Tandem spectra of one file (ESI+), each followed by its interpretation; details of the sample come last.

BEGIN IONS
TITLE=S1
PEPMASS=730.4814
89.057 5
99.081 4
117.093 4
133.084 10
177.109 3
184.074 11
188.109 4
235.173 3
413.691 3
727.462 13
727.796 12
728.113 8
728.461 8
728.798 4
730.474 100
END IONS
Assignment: No annotation. RT = 8.7 min

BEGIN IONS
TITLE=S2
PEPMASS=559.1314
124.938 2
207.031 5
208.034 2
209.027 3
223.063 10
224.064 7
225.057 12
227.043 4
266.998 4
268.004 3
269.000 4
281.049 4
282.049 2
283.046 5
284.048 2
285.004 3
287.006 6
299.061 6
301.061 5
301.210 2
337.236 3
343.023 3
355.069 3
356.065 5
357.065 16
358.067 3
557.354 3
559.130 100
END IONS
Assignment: No confident match or formula. RT = 8.2 min

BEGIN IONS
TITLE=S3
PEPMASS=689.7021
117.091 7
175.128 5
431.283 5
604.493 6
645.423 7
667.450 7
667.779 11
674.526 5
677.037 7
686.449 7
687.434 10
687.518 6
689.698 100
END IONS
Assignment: No confident match or formula. RT = 10.4 min

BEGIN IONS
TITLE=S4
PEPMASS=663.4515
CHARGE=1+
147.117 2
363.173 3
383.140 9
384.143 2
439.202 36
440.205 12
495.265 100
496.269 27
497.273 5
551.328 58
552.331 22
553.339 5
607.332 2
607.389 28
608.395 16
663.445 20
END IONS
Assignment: [M+H]+ of Tris(2,4-di-tert-butylphenyl)phosphate (C42H63O4P); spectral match. CC(C)(C)c1ccc(OP(=O)(Oc2ccc(C(C)(C)C)cc2C(C)(C)C)Oc2ccc(C(C)(C)C)cc2C(C)(C)C)c(C(C)(C)C)c1. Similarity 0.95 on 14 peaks. RT = 10.9 min

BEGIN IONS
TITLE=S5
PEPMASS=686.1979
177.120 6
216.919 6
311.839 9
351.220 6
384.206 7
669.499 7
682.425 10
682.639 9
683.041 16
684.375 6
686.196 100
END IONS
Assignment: Not annotated. RT = 10.1 min

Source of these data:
Organism or sample type: Homo sapiens
Instrument: maXis
Preparation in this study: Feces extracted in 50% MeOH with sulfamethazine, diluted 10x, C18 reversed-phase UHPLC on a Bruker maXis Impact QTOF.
Run details: treatment: no buffer; extract: 50% methanol; material: feces; clinical group: HIV infection with opioid and methamphetamine addiction; method: C18 RP-UHPLC, Bruker maXis Impact
Data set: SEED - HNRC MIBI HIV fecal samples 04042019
